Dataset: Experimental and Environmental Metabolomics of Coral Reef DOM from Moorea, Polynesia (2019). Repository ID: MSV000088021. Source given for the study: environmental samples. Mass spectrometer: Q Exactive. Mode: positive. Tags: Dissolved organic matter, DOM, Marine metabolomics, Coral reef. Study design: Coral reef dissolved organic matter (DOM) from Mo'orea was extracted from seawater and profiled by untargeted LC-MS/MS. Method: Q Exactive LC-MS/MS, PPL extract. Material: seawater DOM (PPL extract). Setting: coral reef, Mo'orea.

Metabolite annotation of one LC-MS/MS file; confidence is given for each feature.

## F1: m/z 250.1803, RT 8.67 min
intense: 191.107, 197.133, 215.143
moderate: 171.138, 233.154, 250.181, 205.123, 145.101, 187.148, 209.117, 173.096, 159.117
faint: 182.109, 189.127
Ion C15H24NO2+, likely [M+NH4]+ of C15H20O2; structure open. Confidence 0.96.
Peak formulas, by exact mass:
  145.101 C11H13+ (C4H11NO2 lost)
  159.117 C12H15+ (C3H9NO2 lost)
  171.138 C10H19O2+ (C5H5N lost)
  173.096 C12H13O+ (C3H11NO lost)
  187.148 C14H19+ (CH5NO2 lost)
  189.127 C13H17O+ (C2H7NO lost)
  191.107 C12H15O2+ (C3H9N lost)
  197.133 C15H17+ (2 H2O + NH3 lost)
  205.123 C13H17O2+ (C2H7N lost)
  215.143 C15H19O+ (H2O + NH3 lost)
  233.154 C15H21O2+ (NH3 lost)
  250.181 C15H24NO2+ precursor

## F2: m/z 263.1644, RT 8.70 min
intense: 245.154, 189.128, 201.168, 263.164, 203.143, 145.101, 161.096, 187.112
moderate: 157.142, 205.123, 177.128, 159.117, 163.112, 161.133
Composition C16H23O3+; not identified further. Confidence 1.00.
Peak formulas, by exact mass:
  145.101 C11H13+ (C5H10O3 lost)
  159.117 C12H15+ (C4H8O3 lost)
  161.096 C11H13O+ (C5H10O2 lost)
  161.133 C12H17+ (C4H6O3 lost)
  163.112 C11H15O+ (C5H8O2 lost)
  177.128 C12H17O+ (C4H6O2 lost)
  187.112 C13H15O+ (C3H8O2 lost)
  189.128 C13H17O+ (C3H6O2 lost)
  203.143 C14H19O+ (C2H4O2 lost)
  205.123 C13H17O2+ (C3H6O lost)
  245.154 C16H21O2+ (H2O lost)
  263.164 C16H23O3+ precursor

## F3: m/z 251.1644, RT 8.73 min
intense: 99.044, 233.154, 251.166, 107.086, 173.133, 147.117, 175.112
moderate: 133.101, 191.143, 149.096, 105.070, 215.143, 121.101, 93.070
Ion C15H23O3+, likely [M+H]+ of C15H22O3; structure open. Confidence 0.86.
Peak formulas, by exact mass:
  93.070 C7H9+ (C8H14O3 lost)
  99.044 C5H7O2+ (C10H16O lost)
  105.070 C8H9+ (C7H14O3 lost)
  107.086 C8H11+ (C7H12O3 lost)
  121.101 C9H13+ (C6H10O3 lost)
  133.101 C10H13+ (C5H10O3 lost)
  147.117 C11H15+ (C4H8O3 lost)
  149.096 C10H13O+ (C5H10O2 lost)
  173.133 C13H17+ (C2H6O3 lost)
  175.112 C12H15O+ (C3H8O2 lost)
  191.143 C13H19O+ (C2H4O2 lost)
  215.143 C15H19O+ (2 H2O lost)
  233.154 C15H21O2+ (H2O lost)
  251.166 C15H23O3+ precursor
